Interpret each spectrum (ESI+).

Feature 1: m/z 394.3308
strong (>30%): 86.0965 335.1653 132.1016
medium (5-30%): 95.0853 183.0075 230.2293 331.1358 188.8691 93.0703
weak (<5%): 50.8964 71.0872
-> Lipid FA 18:2 amide of leucine (C24H43NO3, [M+H]+), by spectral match. The chain is known only by its carbons and double bonds. Belongs to N-acyl amide. Retention time: 7.9 min.

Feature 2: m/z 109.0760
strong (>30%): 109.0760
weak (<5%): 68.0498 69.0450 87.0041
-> Ion formula C6H9N2+; adduct and structure open. Retention time: 11.7 min.

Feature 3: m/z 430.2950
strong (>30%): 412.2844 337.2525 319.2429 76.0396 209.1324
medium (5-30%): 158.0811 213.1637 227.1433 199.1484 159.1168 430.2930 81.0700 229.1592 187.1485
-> [M+H-2H2O]+ of glycocholic acid (C26H43NO6); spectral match. C1CC(C(C)CCC(=O)NCC(=O)O)C2(C)C(O)CC3C(C(O)CC4CC(O)CCC43C)C12 Isomers are not excluded. Class: Lipids and lipid-like molecules / Steroids and steroid derivatives. Retention time: 4.5 min.

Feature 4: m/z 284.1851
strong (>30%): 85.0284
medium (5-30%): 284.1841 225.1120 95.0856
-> Peaks explained: 225.1120 C12H17O4+, 95.0856 C7H11+, 85.0284 C4H5O2+. Ion formula C15H26NO4+; adduct and structure open. Retention time: 3.0 min.

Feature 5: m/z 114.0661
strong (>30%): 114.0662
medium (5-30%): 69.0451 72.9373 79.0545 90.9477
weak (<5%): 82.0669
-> C4H8N3O+; most likely C4H7N3O as [M+H]+. No structure assigned. Likely class: Carboxylic acids and derivatives. Retention time: 9.3 min.

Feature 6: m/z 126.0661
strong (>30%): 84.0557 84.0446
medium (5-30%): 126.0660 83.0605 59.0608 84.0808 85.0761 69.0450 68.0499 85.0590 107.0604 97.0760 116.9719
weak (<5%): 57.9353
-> C5H8N3O+; most likely C5H7N3O as [M+H]+. No structure assigned. Retention time: 11.8 min.
Structure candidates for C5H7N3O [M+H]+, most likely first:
- 2-amino-4-hydroxy-6-methylpyrimidine, Cc1cc(O)nc(N)n1 (42%)
- something else (58%)

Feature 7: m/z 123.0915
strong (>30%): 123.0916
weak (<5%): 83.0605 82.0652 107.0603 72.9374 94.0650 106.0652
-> Ion formula C7H11N2+; adduct and structure open. Retention time: 11.7 min.

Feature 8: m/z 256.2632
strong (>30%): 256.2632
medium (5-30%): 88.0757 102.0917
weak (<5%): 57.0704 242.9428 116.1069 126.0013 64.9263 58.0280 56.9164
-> C16H34NO+; most likely C16H33NO as [M+H]+. No structure assigned. Retention time: 7.6 min.
Structure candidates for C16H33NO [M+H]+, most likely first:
- Palmitamide, CCCCCCCCCCCCCCCC(N)=O (42%)
- 4-Dodecylmorpholine, CCCCCCCCCCCCN1CCOCC1 (4%)
- something else (54%)

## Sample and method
Organism or sample type: Rattus norvegicus
Mass spectrometer: Q Exactive
Preparation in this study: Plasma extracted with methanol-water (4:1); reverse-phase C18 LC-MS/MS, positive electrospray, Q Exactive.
Time: day 60
Method: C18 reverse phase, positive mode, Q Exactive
Extract: methanol-water (4:1)
Latitude and longitude as deposited: 40.10 N, 102.50 W
Material: blood plasma
Strain: Sprague-Dawley
Light cycle: circadian disruption
Treatment: control diet
Project: ONR Primary - Rat - plasma
Tags: GNPS, ONR, sleep, metabolomics
Repository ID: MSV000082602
